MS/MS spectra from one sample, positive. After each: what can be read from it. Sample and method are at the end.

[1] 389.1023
- mz[107.0495]=197 (C7H7O+)
- mz[255.0651]=999 (C15H11O4+ (loss of C8H6O2))
- mz[389.1020]=197 (C23H17O6+ (precursor))
Identity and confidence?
Likely formula C23H16O6 ([M+H]+, ion C23H17O6+). Likely class: Isoflavonoids. Estimated probability 0.99. It comes off at 8.1 min.

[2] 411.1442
- mz[122.8820]=27
- mz[124.0528]=66
- mz[135.0444]=49 (C8H7O2+)
- mz[139.0754]=538 (C8H11O2+)
- mz[155.0712]=59 (C8H11O3+)
- mz[167.0704]=350 (C9H11O3+)
- mz[191.0339]=39
- mz[207.0655]=94 (C11H11O4+)
- mz[208.0725]=421 (C11H12O4+•)
- mz[209.0763]=362
- mz[227.0726]=42
- mz[229.0492]=57 (C13H9O4+ (loss of C10H14O3))
- mz[239.0702]=181 (C15H11O3+ (loss of C8H12O4))
- mz[257.0808]=999 (C15H13O4+ (loss of C8H10O3))
- mz[361.1060]=39
- mz[365.1385]=549 (C22H21O5+ (loss of CH2O2))
- mz[374.3774]=33
- mz[393.1345]=69 (C23H21O6+ (loss of H2O))
What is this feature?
Likely formula C23H22O7 ([M+H]+, ion C23H23O7+). Estimated probability 0.98. It comes off at 9.2 min.
Ranked candidates for C23H22O7 [M+H]+: Tephrosin, COc1cc2c(cc1OC)C1(O)C(=O)c3ccc4c(c3OC1CO2)C=CC(C)(C)O4 (28%) | alpha-Toxicarol, COc1cc2c(cc1OC)C1C(=O)c3c(O)cc4c(c3OC1CO2)C=CC(C)(C)O4 (12%) | [IIN-based: Match], C=C(C)C1Cc2c(ccc3c2OC2COc4cc(OC)c(OC)cc4C2(O)C3=O)O1 (9%) | COc1cc2c(cc1OC)C1C(=O)c3ccc4c(c3OC1C(O)O2)C=CC(C)(C)O4 (8%) | Sarcolobine, COc1cc2c(cc1OC)C1(O)C(=O)c3ccc4c(c3OC1CO2)C1C(O4)C1(C)C (7%) | other (36%)

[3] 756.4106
- mz[86.0970]=112 (C5H12N+)
- mz[100.0761]=938 (C5H10NO+)
- mz[120.0813]=125 (C8H10N+)
- mz[178.2057]=42
- mz[208.1107]=225 (C9H19ClNO2+)
- mz[233.1655]=116 (C14H21N2O+)
- mz[253.7437]=42
- mz[261.1595]=911 (C15H21N2O2+)
- mz[289.1547]=999 (C16H21N2O3+)
- mz[355.1772]=88 (C19H23N4O3+)
- mz[402.2380]=314
- mz[517.3265]=50
- mz[616.1553]=53
- mz[646.3772]=42 (C39H53ClN3O3+ (loss of CH6N2O4))
Identity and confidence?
Likely formula C40H58ClN5O7 ([M+H]+, ion C40H59ClN5O7+). Likely class: Carboxylic acids and derivatives. Estimated probability 0.94. It comes off at 7.4 min.
Ranked candidates for C40H58ClN5O7 [M+H]+: CC(C)CC(NC(=O)C(CCc1ccccc1)NC(=O)CN1CCOCC1)C(=O)NC(Cc1ccccc1)C(=O)NC(CC(C)C)C(=O)C(C)(Cl)CO (48%) | CC(C)CC(NC(=O)C(CCc1ccccc1)NC(=O)CN1CCOCC1)C(=O)NC(Cc1ccccc1)C(=O)NC(CC(C)C)C(=O)C(C)(O)CCl (31%) | other (21%)

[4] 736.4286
- mz[86.0970]=139 (C5H12N+)
- mz[100.0761]=999 (C5H10NO+)
- mz[116.1043]=41
- mz[120.0813]=44 (C8H10N+)
- mz[144.0658]=538 (C6H10NO3+)
- mz[154.1231]=46 (C9H16NO+)
- mz[194.1411]=35
- mz[261.1591]=96
- mz[275.9954]=36
- mz[277.1552]=119 (C15H21N2O3+)
- mz[287.1748]=40 (C17H23N2O2+)
- mz[289.1548]=48 (C16H21N2O3+)
- mz[303.3123]=40 (C16H39N4O+)
- mz[305.1487]=73
- mz[317.1877]=33
- mz[372.3287]=34
- mz[390.2378]=43
- mz[434.2440]=46 (C26H32N3O3+)
What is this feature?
Likely formula C40H57N5O8 ([M+H]+, ion C40H58N5O8+). Estimated probability 0.96. It comes off at 7.9 min.
Ranked candidates: CC(C)CC(NC(=O)C(CCc1ccccc1)NC(=O)C[N+]1([O-])CCOCC1)C(=O)NC(Cc1ccccc1)C(=O)NC(CC(C)C)C(=O)C1(C)CO1 as [M+H]+ (in silico) (12%) | CC(C)CC(NC(=O)C(CCc1ccccc1)NC(=O)CN1CCOCC1)C(=O)NC(Cc1ccccc1)C(=O)NC(CC(C)C)C(=O)C1(CO)CO1 as [M+H]+ (4%) | COC(=O)C=CC(CC(C)C)NC(=O)C(Cc1ccccc1)NC(=O)C(CC(C)C)NC(=O)C(CCc1ccccc1)NC(=O)C[N+]1([O-])CCOCC1 as [M+H]+ (in silico) (3%) | CC(C)CC(NC(=O)C(CCc1ccccc1)NC(=O)C[N+]1([O-])CCOCC1)C(=O)NC(Cc1ccccc1)C(=O)NC(CC(C)C)C(=O)C(C)(O)CO as [M+H-H2O]+ (in silico) (3%) | other (78%)

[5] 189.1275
- mz[81.0705]=54 (C6H9+ (loss of C7H8O))
- mz[91.0548]=72 (C7H7+ (loss of C6H10O))
- mz[105.0703]=148 (C8H9+ (loss of C5H8O))
- mz[117.0702]=101 (C9H9+ (loss of C4H8O))
- mz[119.0859]=124 (C9H11+ (loss of C4H6O))
- mz[129.0701]=68 (C10H9+ (loss of C3H8O))
- mz[131.0858]=89 (C10H11+ (loss of C3H6O))
- mz[133.0650]=61 (C9H9O+ (loss of C4H8))
- mz[133.1014]=117 (C10H13+ (loss of C3H4O))
- mz[143.0857]=415 (C11H11+ (loss of C2H6O))
- mz[145.1013]=344 (C11H13+ (loss of C2H4O))
- mz[147.0806]=132 (C10H11O+ (loss of C3H6))
- mz[147.1170]=86 (C11H15+ (loss of C2H2O))
- mz[161.0962]=627 (C11H13O+ (loss of C2H4))
- mz[161.1321]=104 (C12H17+ (loss of CO))
- mz[171.0808]=104
- mz[171.1169]=254 (C13H15+ (loss of H2O))
- mz[189.1275]=999 (C13H17O+ (precursor))
Annotation?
Ion formula C13H17O+; adduct and structure open. Estimated probability 1.00. It comes off at 7.9 min.

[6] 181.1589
- mz[81.0705]=42 (C6H9+ (loss of C6H12O))
- mz[97.0654]=563 (C6H9O+ (loss of C6H12))
- mz[97.1013]=79 (C7H13+ (loss of C5H8O))
- mz[107.0862]=36 (C8H11+ (loss of C4H10O))
- mz[111.0809]=206 (C7H11O+ (loss of C5H10))
- mz[111.9685]=31
- mz[116.9722]=385
- mz[121.1013]=71 (C9H13+ (loss of C3H8O))
- mz[125.0962]=94 (C8H13O+ (loss of C4H8))
- mz[130.9818]=44
- mz[135.1157]=32
- mz[139.1127]=31 (C9H15O+ (loss of C3H6))
- mz[139.9881]=122
- mz[158.9771]=53
- mz[163.1111]=39
- mz[163.1477]=37 (C12H19+ (loss of H2O))
- mz[165.0049]=31
- mz[181.1589]=999 (C12H21O+ (precursor))
Best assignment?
Ion formula C12H21O+; adduct and structure open. Likely class: Organooxygen compounds. Estimated probability 1.00. It comes off at 9.1 min.

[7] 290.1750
- mz[60.0451]=60 (C2H6NO+)
- mz[81.0705]=62 (C6H9+)
- mz[131.0856]=33
- mz[143.0861]=40 (C11H11+ (loss of C6H13NO3))
- mz[145.1011]=72 (C11H13+ (loss of C6H11NO3))
- mz[151.0758]=30
- mz[157.1014]=38
- mz[159.1171]=30
- mz[171.0799]=27
- mz[175.0756]=48 (C11H11O2+ (loss of C6H13NO))
- mz[185.1326]=292 (C14H17+ (loss of C3H7NO3))
- mz[195.1167]=85 (C15H15+ (loss of C2H9NO3))
- mz[203.1432]=50 (C14H19O+ (loss of C3H5NO2))
- mz[213.1274]=97 (C15H17O+ (loss of C2H7NO2))
- mz[217.2562]=34
- mz[231.1381]=999 (C15H19O2+ (loss of C2H5NO))
- mz[248.1646]=35
- mz[290.1749]=193 (C17H24NO3+ (precursor))
Annotation?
Ion formula C17H24NO3+; adduct and structure open. Estimated probability 1.00. It comes off at 7.9 min.

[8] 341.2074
- mz[70.0658]=212 (C4H8N+)
- mz[86.0970]=249 (C5H12N+)
- mz[130.0864]=999 (C6H12NO2+)
- mz[184.1329]=75 (C10H18NO2+ (loss of C7H11NO3))
Best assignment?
Likely formula C17H28N2O5 ([M+H]+, ion C17H29N2O5+). Likely class: Carboxylic acids and derivatives. Estimated probability 0.98. It comes off at 8.1 min.

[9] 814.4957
- mz[83.0497]=213 (C5H7O+)
- mz[88.0764]=36 (C4H10NO+)
- mz[95.0861]=84
- mz[98.0970]=36 (C6H12N+)
- mz[100.0761]=20 (C5H10NO+)
- mz[109.0652]=999 (C7H9O+)
- mz[113.0965]=65 (C7H13O+)
- mz[116.0712]=31 (C5H10NO2+)
- mz[127.0755]=21 (C7H11O2+)
- mz[132.1020]=34 (C6H14NO2+)
- mz[156.1020]=59 (C8H14NO2+)
- mz[174.1127]=514 (C8H16NO3+)
- mz[257.1753]=54 (C14H25O4+)
Identity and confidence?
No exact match. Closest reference: Turimycin H-5, COC1C(O)CC(=O)OC(C)CC=CC=CC(O)C(C)CC(CC=O)C1OC1OC(C)C(OC2CC(C)(O)C(OC(=O)CC(C)C)C(C)O2)C(N(C)C)C1O ([M+H]+ 786.4634), shifted by +28.0313 (+C2H4). So [M+H]+ of C42H71NO14. It comes off at 7.3 min.

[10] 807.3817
- mz[58.0659]=94 (C3H8N+)
- mz[95.0497]=125 (C6H7O+)
- mz[97.0766]=131 (C5H9N2+)
- mz[99.0922]=368 (C5H11N2+)
- mz[100.0999]=102
- mz[101.1078]=999 (C5H13N2+)
- mz[107.0859]=272 (C8H11+)
- mz[109.0653]=147 (C7H9O+)
- mz[111.0808]=97 (C7H11O+)
- mz[114.1029]=96 (C5H12N3+)
- mz[123.0809]=97 (C8H11O+)
- mz[137.0599]=346 (C8H9O2+)
- mz[139.0758]=152 (C8H11O2+)
- mz[161.0961]=137 (C11H13O+)
- mz[167.0705]=154 (C9H11O3+)
- mz[179.1064]=125 (C11H15O2+)
- mz[299.0680]=160
- mz[399.1663]=101
Annotation?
Ion formula C42H55N4O12+; adduct and structure open. Likely class: Naphthofurans. Estimated probability 0.92. It comes off at 7.1 min.

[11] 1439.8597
- mz[100.0761]=460 (C5H10NO+)
- mz[120.0809]=50 (C8H10N+)
- mz[126.1278]=23
- mz[154.1228]=108 (C9H16NO+)
- mz[155.1067]=74 (C9H15O2+)
- mz[172.1334]=75 (C9H18NO2+)
- mz[233.1649]=83 (C14H21N2O+)
- mz[261.1597]=698 (C15H21N2O2+)
- mz[279.1714]=23
- mz[289.1545]=999 (C16H21N2O3+)
- mz[319.2010]=62 (C18H27N2O3+)
- mz[374.2436]=31
- mz[402.2385]=746 (C22H32N3O4+)
- mz[432.2857]=26
- mz[521.3119]=64
- mz[549.3087]=32
- mz[720.4371]=28
What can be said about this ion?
Ion formula C80H115N10O14+; adduct and structure open. Likely class: Polypeptides. Estimated probability 1.00. It comes off at 7.6 min.
Ranked candidates for C40H57N5O7 [2M+H]+: Carfilzomib, CC(C)CC(NC(=O)C(CCc1ccccc1)NC(=O)CN1CCOCC1)C(=O)NC(Cc1ccccc1)C(=O)NC(CC(C)C)C(=O)C1(C)CO1 (30%) | CCC(C)C(NC(=O)C(CCc1ccccc1)NC(=O)CN1CCOCC1)C(=O)NC(Cc1ccccc1)C(=O)NC(CC(C)C)C(=O)C1(C)CO1 (5%) | CCCCC(NC(=O)C(Cc1ccccc1)NC(=O)C(CC(C)C)NC(=O)C(CCc1ccccc1)NC(=O)CN1CCOCC1)C(=O)C1(C)CO1 (4%) | CCC(C)C(NC(=O)C(Cc1ccccc1)NC(=O)C(CC(C)C)NC(=O)C(CCc1ccccc1)NC(=O)CN1CCOCC1)C(=O)C1(C)CO1 (3%) | other (58%)

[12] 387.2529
- mz[81.0705]=60 (C6H9+)
- mz[95.0860]=49 (C7H11+)
- mz[107.0859]=85 (C8H11+)
- mz[109.1015]=44 (C8H13+)
- mz[121.1014]=75 (C9H13+)
- mz[135.1169]=84 (C10H15+)
- mz[145.1013]=57 (C11H13+)
- mz[147.1169]=94 (C11H15+)
- mz[149.1326]=62 (C11H17+)
- mz[159.1169]=71 (C12H15+)
- mz[161.1325]=114 (C12H17+)
- mz[173.1328]=47 (C13H17+)
- mz[243.1381]=51 (C16H19O2+ (loss of C8H16O2))
- mz[255.2107]=288 (C19H27+ (loss of C5H8O4))
- mz[333.2212]=82 (C24H29O+ (loss of 3 H2O))
- mz[351.2317]=334 (C24H31O2+ (loss of 2 H2O))
- mz[369.2423]=185 (C24H33O3+ (loss of H2O))
- mz[387.2527]=999 (C24H35O4+ (precursor))
What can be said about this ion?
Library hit: Bufalin; C24H34O4; [M+H]+; CC12CCC(O)CC1CCC1C2CCC2(C)C(c3ccc(=O)oc3)CCC12O. It comes off at 7.9 min.

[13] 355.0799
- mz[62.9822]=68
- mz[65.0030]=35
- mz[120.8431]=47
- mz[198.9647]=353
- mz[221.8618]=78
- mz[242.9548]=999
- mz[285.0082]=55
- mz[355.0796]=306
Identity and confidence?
No annotation. It comes off at 7.5 min.

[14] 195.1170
- mz[89.0602]=11
- mz[153.0701]=34 (C12H9+ (loss of C3H6))
- mz[155.0856]=11 (C12H11+ (loss of C3H4))
- mz[165.0700]=133 (C13H9+ (loss of C2H6))
- mz[166.0775]=12
- mz[167.0857]=69 (C13H11+ (loss of C2H4))
- mz[179.0856]=14 (C14H11+ (loss of CH4))
- mz[180.0935]=275 (C14H12+•)
- mz[193.1010]=10
- mz[195.1171]=999 (C15H15+ (precursor))
Annotation?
Ion formula C15H15+; adduct and structure open. Estimated probability 1.00. It comes off at 7.9 min.

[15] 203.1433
- mz[71.0496]=67 (C4H7O+ (loss of C10H12))
- mz[85.0650]=56 (C5H9O+ (loss of C9H10))
- mz[119.0856]=64 (C9H11+ (loss of C5H8O))
- mz[131.0854]=102 (C10H11+ (loss of C4H8O))
- mz[133.1013]=999 (C10H13+ (loss of C4H6O))
- mz[143.0859]=107 (C11H11+ (loss of C3H8O))
- mz[145.0651]=123 (C10H9O+ (loss of C4H10))
- mz[145.1015]=163 (C11H13+ (loss of C3H6O))
- mz[157.1013]=492 (C12H13+ (loss of C2H6O))
- mz[159.0807]=432 (C11H11O+ (loss of C3H8))
- mz[159.1169]=443 (C12H15+ (loss of C2H4O))
- mz[161.0963]=466 (C11H13O+ (loss of C3H6))
- mz[161.1324]=312 (C12H17+ (loss of C2H2O))
- mz[170.1090]=63
- mz[175.1122]=99 (C12H15O+ (loss of C2H4))
- mz[185.0962]=422
- mz[185.1326]=485 (C14H17+ (loss of H2O))
- mz[203.1430]=755 (C14H19O+ (precursor))
Annotation?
Ion formula C14H19O+; adduct and structure open. Estimated probability 0.99. It comes off at 7.4 min.

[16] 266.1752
- mz[81.0705]=136 (C6H9+ (loss of C9H15NO3))
- mz[105.0702]=137 (C8H9+ (loss of C7H15NO3))
- mz[131.0858]=127 (C10H11+ (loss of C5H13NO3))
- mz[133.1016]=130 (C10H13+ (loss of C5H11NO3))
- mz[143.0856]=257 (C11H11+ (loss of C4H13NO3))
- mz[145.1016]=388 (C11H13+ (loss of C4H11NO3))
- mz[157.1014]=251 (C12H13+ (loss of C3H11NO3))
- mz[159.1167]=233 (C12H15+ (loss of C3H9NO3))
- mz[171.1170]=141 (C13H15+ (loss of C2H9NO3))
- mz[173.0964]=245 (C12H13O+ (loss of C3H11NO2))
- mz[175.0760]=175
- mz[185.1324]=999 (C14H17+ (loss of CH7NO3))
- mz[189.1275]=528 (C13H17O+ (loss of C2H7NO2))
- mz[195.1174]=232 (C15H15+ (loss of H9NO3))
- mz[203.1075]=134 (C13H15O2+ (loss of C2H9NO))
- mz[203.1434]=384 (C14H19O+ (loss of CH5NO2))
- mz[213.1276]=298 (C15H17O+ (loss of 2 H2O + NH3))
- mz[231.1385]=847 (C15H19O2+ (loss of H2O + NH3))
What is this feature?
Likely formula C15H20O3 ([M+NH4]+, ion C15H24NO3+). Likely class: Prenol lipids. Estimated probability 0.99. It comes off at 7.9 min.
Ranked candidates for C15H20O3 [M+NH4]+: parthenolide, C=C1C(=O)OC2C1CCC(C)=CCCC1(C)OC21 (26%) | C=C1C(=O)OC2CC(C)C(CCC(C)=O)=CCC12 (4%) | other (70%)

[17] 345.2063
- mz[66.0368]=29
- mz[133.0648]=69 (C9H9O+)
- mz[145.0650]=147 (C10H9O+)
- mz[157.0698]=33
- mz[159.0808]=191 (C11H11O+ (loss of C10H18O3))
- mz[173.0966]=49 (C12H13O+ (loss of C9H16O3))
- mz[185.1331]=36
- mz[199.1120]=294 (C14H15O+ (loss of C7H14O3))
- mz[217.1217]=154 (C14H17O2+ (loss of C7H12O2))
- mz[239.1440]=115 (C17H19O+ (loss of C4H10O3))
- mz[267.1383]=42 (C18H19O2+ (loss of C3H10O2))
- mz[273.1491]=116 (C17H21O3+ (loss of C4H8O))
- mz[281.1916]=148
- mz[285.1484]=364 (C18H21O3+ (loss of C3H8O))
- mz[299.1665]=38
- mz[327.1954]=999 (C21H27O3+ (loss of H2O))
- mz[333.7992]=35
- mz[345.2061]=174 (C21H29O4+ (precursor))
Best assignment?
Likely formula C21H28O4 ([M+H]+, ion C21H29O4+). Estimated probability 0.74. It comes off at 8.0 min.
Ranked candidates for C21H28O4 [M+H]+: Methyl 15-hydroxy-7-oxodehydroabietate, COC(=O)C1(C)CCCC2(C)c3ccc(C(C)(C)O)cc3C(=O)CC12 (8%) | CC(C)c1cc2c(cc1C(=O)O)C1(C)CCCC(C)(C(=O)O)C1CC2 (7%) | CC12CCC3c4ccc(O)cc4CCC3C1C(CCC(=O)O)CC2O (4%) | CCC(C)(O)c1ccc2c(c1)C(=O)CC1C(C)(C(=O)O)CCCC21C (in silico) (3%) | other (78%)

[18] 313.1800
- mz[84.0158]=17
- mz[90.9770]=28
- mz[109.9917]=18
- mz[145.0650]=26
- mz[154.1056]=16
- mz[157.1014]=76 (C12H13+ (loss of C8H12O3))
- mz[159.0805]=745 (C11H11O+ (loss of C9H14O2))
- mz[169.1021]=21
- mz[171.1166]=32 (C13H15+ (loss of C7H10O3))
- mz[185.0961]=384 (C13H13O+ (loss of C7H12O2))
- mz[197.0957]=56 (C14H13O+ (loss of C6H12O2))
- mz[211.1120]=56 (C15H15O+ (loss of C5H10O2))
- mz[219.2700]=65
- mz[252.1510]=39
- mz[267.1743]=158 (C19H23O+ (loss of CH2O2))
- mz[303.3181]=25
- mz[313.1795]=999 (C20H25O3+ (precursor))
Which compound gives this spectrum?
Ion formula C20H25O3+; adduct and structure open. Estimated probability 1.00. It comes off at 7.4 min.

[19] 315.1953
- mz[161.0963]=92 (C11H13O+ (loss of C9H14O2))
- mz[213.1276]=262 (C15H17O+ (loss of C5H10O2))
- mz[227.1778]=77
- mz[241.1954]=128 (C18H25+ (loss of C2H2O3))
- mz[251.1792]=236 (C19H23+ (loss of CH2O2 + H2O))
- mz[259.1323]=104 (C16H19O3+ (loss of C4H8))
- mz[269.1899]=550 (C19H25O+ (loss of CH2O2))
- mz[287.2006]=128 (C19H27O2+ (loss of CO))
- mz[297.1863]=105
- mz[303.3159]=126
- mz[303.3526]=112
- mz[315.1960]=999 (C20H27O3+ (precursor))
Which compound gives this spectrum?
Ion formula C20H27O3+; adduct and structure open. Estimated probability 1.00. It comes off at 7.6 min.

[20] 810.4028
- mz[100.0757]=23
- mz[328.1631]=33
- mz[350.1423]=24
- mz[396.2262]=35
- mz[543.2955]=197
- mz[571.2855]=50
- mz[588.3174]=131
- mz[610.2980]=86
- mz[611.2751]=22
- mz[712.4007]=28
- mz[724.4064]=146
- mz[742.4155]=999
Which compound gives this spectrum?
Unassigned. It comes off at 7.6 min.

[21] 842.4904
- mz[83.0496]=353 (C5H7O+)
- mz[85.0289]=481 (C4H5O2+)
- mz[99.0445]=307 (C5H7O2+)
- mz[107.0859]=999 (C8H11+)
- mz[109.0652]=526 (C7H9O+)
- mz[111.0809]=305 (C7H11O+)
- mz[121.1012]=182 (C9H13+)
- mz[123.0806]=168 (C8H11O+)
- mz[143.0708]=325 (C7H11O3+)
- mz[145.1011]=197 (C11H13+)
- mz[147.1167]=870 (C11H15+)
- mz[163.1117]=305 (C11H15O+)
- mz[165.1273]=382 (C11H17O+)
- mz[171.1166]=192 (C13H15+)
- mz[187.1483]=183 (C14H19+)
- mz[199.1481]=768 (C15H19+)
- mz[239.1796]=183 (C18H23+)
- mz[257.1897]=225 (C18H25O+)
What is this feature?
Likely formula C43H68O15 ([M+NH4]+, ion C43H72NO15+). Estimated probability 0.95. It comes off at 7.5 min.
Ranked candidates for C43H68O15 [M+NH4]+: CCC1C=C(C)C(O)CC=CC=C(COC2OC(C)C(O)C(O)C2OC)C(=O)OC(C(C)O)CC=C(C)C=C(C)C1OC1OC(C)(C)C(OC(=O)C(C)C)C(O)C1O (14%) | other (86%)

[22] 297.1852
- mz[66.9510]=28
- mz[93.0705]=38 (C7H9+)
- mz[107.0862]=40 (C8H11+ (loss of C12H14O2))
- mz[119.0860]=45 (C9H11+ (loss of C11H14O2))
- mz[131.0854]=41 (C10H11+ (loss of C10H14O2))
- mz[145.1013]=628 (C11H13+ (loss of C9H12O2))
- mz[157.1011]=49 (C12H13+ (loss of C8H12O2))
- mz[169.1014]=32 (C13H13+ (loss of C7H12O2))
- mz[183.1180]=39 (C14H15+ (loss of C6H10O2))
- mz[195.1167]=158 (C15H15+ (loss of C5H10O2))
- mz[209.1323]=97 (C16H17+ (loss of C4H8O2))
- mz[211.1467]=39
- mz[223.1472]=38
- mz[236.1558]=175 (C18H20+•)
- mz[237.1639]=58 (C18H21+ (loss of C2H4O2))
- mz[251.1795]=371 (C19H23+ (loss of CH2O2))
- mz[282.1619]=271 (C19H22O2+•)
- mz[297.1851]=999 (C20H25O2+ (precursor))
What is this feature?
Ion formula C20H25O2+; adduct and structure open. Likely class: Prenol lipids. Estimated probability 1.00. It comes off at 7.3 min.

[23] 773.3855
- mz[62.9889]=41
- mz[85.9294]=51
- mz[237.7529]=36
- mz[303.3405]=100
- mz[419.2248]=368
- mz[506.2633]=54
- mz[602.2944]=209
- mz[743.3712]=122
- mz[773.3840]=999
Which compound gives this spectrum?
Not annotated. It comes off at 8.3 min.

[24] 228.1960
- mz[55.0550]=133 (C4H7+ (loss of C9H19NO2))
- mz[67.0549]=277 (C5H7+ (loss of C8H19NO2))
- mz[69.0705]=226 (C5H9+ (loss of C8H17NO2))
- mz[81.0705]=408 (C6H9+ (loss of C7H17NO2))
- mz[83.0861]=536 (C6H11+ (loss of C7H15NO2))
- mz[93.0704]=104 (C7H9+ (loss of C6H17NO2))
- mz[95.0860]=999 (C7H11+ (loss of C6H15NO2))
- mz[97.0650]=93 (C6H9O+ (loss of C7H17NO))
- mz[97.1017]=336 (C7H13+ (loss of C6H13NO2))
- mz[109.1016]=663 (C8H13+ (loss of C5H13NO2))
- mz[111.0810]=107 (C7H11O+ (loss of C6H15NO))
- mz[119.0861]=172 (C9H11+ (loss of C4H15NO2))
- mz[123.1169]=113 (C9H15+ (loss of C4H11NO2))
- mz[133.1015]=186 (C10H13+ (loss of C3H13NO2))
- mz[137.0965]=93
- mz[147.1166]=116 (C11H15+ (loss of C2H11NO2))
- mz[175.1482]=476 (C13H19+ (loss of 2 H2O + NH3))
- mz[193.1587]=125 (C13H21O+ (loss of H2O + NH3))
Which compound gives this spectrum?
Ion formula C13H26NO2+; adduct and structure open. Likely class: Fatty Acyls. Estimated probability 1.00. It comes off at 7.5 min.

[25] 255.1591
- mz[57.0706]=73 (C4H9+ (loss of C10H14O4))
- mz[83.0862]=20
- mz[95.0861]=27
- mz[109.1016]=127 (C8H13+ (loss of C6H10O4))
- mz[125.0963]=36
- mz[135.0806]=37
- mz[137.0965]=60 (C9H13O+ (loss of C5H10O3))
- mz[139.0755]=126 (C8H11O2+ (loss of C6H12O2))
- mz[149.1327]=98 (C11H17+ (loss of C3H6O4))
- mz[151.1120]=24
- mz[151.1484]=123 (C11H19+ (loss of C3H4O4))
- mz[153.0916]=22
- mz[167.1431]=84 (C11H19O+ (loss of C3H4O3))
- mz[175.1484]=41 (C13H19+ (loss of CH4O4))
- mz[191.1429]=72 (C13H19O+ (loss of CH2O2 + H2O))
- mz[193.1592]=45 (C13H21O+ (loss of CH2O3))
- mz[195.1382]=999 (C12H19O2+ (loss of C2H4O2))
- mz[217.9787]=40
Identity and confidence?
Likely formula C14H22O4 ([M+H]+, ion C14H23O4+). Estimated probability 0.91. It comes off at 7.7 min.

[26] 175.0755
- mz[81.0705]=48
- mz[91.0548]=140 (C7H7+ (loss of C4H4O2))
- mz[93.0704]=24
- mz[95.0861]=33
- mz[105.0703]=505 (C8H9+ (loss of C3H2O2))
- mz[119.0858]=180 (C9H11+ (loss of C2O2))
- mz[121.0651]=239 (C8H9O+ (loss of C3H2O))
- mz[128.0623]=42
- mz[129.0701]=999 (C10H9+ (loss of CH2O2))
- mz[131.0857]=405 (C10H11+ (loss of CO2))
- mz[133.0649]=33
- mz[133.1014]=102
- mz[142.0779]=70
- mz[147.0805]=379 (C10H11O+ (loss of CO))
- mz[147.1168]=65
- mz[157.0648]=70 (C11H9O+ (loss of H2O))
- mz[157.1013]=372
- mz[175.0755]=825 (C11H11O2+ (precursor))
What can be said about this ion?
Ion formula C11H11O2+; adduct and structure open. Estimated probability 1.00. It comes off at 7.9 min.

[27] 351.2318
- mz[81.0705]=125 (C6H9+)
- mz[95.0861]=128 (C7H11+)
- mz[105.0703]=83 (C8H9+)
- mz[107.0860]=130 (C8H11+)
- mz[109.1015]=106 (C8H13+)
- mz[119.0859]=93 (C9H11+)
- mz[121.1017]=104 (C9H13+)
- mz[133.1011]=109 (C10H13+)
- mz[135.1169]=263 (C10H15+)
- mz[145.1014]=93 (C11H13+)
- mz[147.1167]=158 (C11H15+)
- mz[159.1169]=131 (C12H15+ (loss of C12H16O2))
- mz[161.1324]=221 (C12H17+ (loss of C12H14O2))
- mz[243.1390]=98 (C16H19O2+ (loss of C8H12))
- mz[269.1542]=99 (C18H21O2+ (loss of C6H10))
- mz[305.2261]=101 (C23H29+ (loss of CH2O2))
- mz[333.2209]=131 (C24H29O+ (loss of H2O))
- mz[351.2318]=999 (C24H31O2+ (precursor))
Identity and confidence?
Ion formula C24H31O2+; adduct and structure open. Estimated probability 1.00. It comes off at 8.0 min.

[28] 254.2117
- mz[55.0548]=68 (C4H7+ (loss of C11H21NO2))
- mz[67.0549]=344 (C5H7+ (loss of C10H21NO2))
- mz[69.0706]=161 (C5H9+ (loss of C10H19NO2))
- mz[79.0546]=70 (C6H7+ (loss of C9H21NO2))
- mz[81.0704]=523 (C6H9+ (loss of C9H19NO2))
- mz[83.0860]=176 (C6H11+ (loss of C9H17NO2))
- mz[90.9771]=274
- mz[93.0703]=114 (C7H9+ (loss of C8H19NO2))
- mz[95.0860]=999 (C7H11+ (loss of C8H17NO2))
- mz[97.1017]=122 (C7H13+ (loss of C8H15NO2))
- mz[107.0857]=139 (C8H11+ (loss of C7H17NO2))
- mz[109.1015]=711 (C8H13+ (loss of C7H15NO2))
- mz[119.0862]=77 (C9H11+ (loss of C6H17NO2))
- mz[121.1016]=302 (C9H13+ (loss of C6H15NO2))
- mz[123.1168]=115 (C9H15+ (loss of C6H13NO2))
- mz[135.1170]=273 (C10H15+ (loss of C5H13NO2))
- mz[137.0964]=78 (C9H13O+ (loss of C6H15NO))
- mz[237.1849]=72 (C15H25O2+ (loss of NH3))
Annotation?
Ion formula C15H28NO2+; adduct and structure open. Estimated probability 1.00. It comes off at 8.7 min.

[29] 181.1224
- mz[81.0704]=14 (C6H9+ (loss of C5H8O2))
- mz[83.0859]=8
- mz[93.0704]=18 (C7H9+ (loss of C4H8O2))
- mz[95.0861]=44 (C7H11+ (loss of C4H6O2))
- mz[107.0859]=68 (C8H11+ (loss of C3H6O2))
- mz[116.9723]=17
- mz[119.0855]=8 (C9H11+ (loss of C2H6O2))
- mz[121.1012]=44 (C9H13+ (loss of C2H4O2))
- mz[123.0805]=13 (C8H11O+ (loss of C3H6O))
- mz[125.0598]=14 (C7H9O2+ (loss of C4H8))
- mz[135.1170]=174 (C10H15+ (loss of CH2O2))
- mz[137.1323]=8 (C10H17+ (loss of CO2))
- mz[139.0754]=36 (C8H11O2+ (loss of C3H6))
- mz[139.9879]=8
- mz[145.1012]=32 (C11H13+ (loss of 2 H2O))
- mz[153.1276]=15 (C10H17O+ (loss of CO))
- mz[163.1118]=167 (C11H15O+ (loss of H2O))
- mz[181.1223]=999 (C11H17O2+ (precursor))
What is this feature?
Level 2: Dihydroactinidiolide | C11H16O2 | [M+H]+ | CC1(C)CCCC2(C)OC(=O)C=C12. Class: Organoheterocyclic compounds / Benzofurans. It comes off at 7.1 min.

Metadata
Mass spectrometer: Q Exactive HF
Preparation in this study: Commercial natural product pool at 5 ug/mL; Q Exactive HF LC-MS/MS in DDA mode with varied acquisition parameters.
Dose: 5 ug/mL
Material: commercial natural products pool
Method: DDA, NCE 30
Project: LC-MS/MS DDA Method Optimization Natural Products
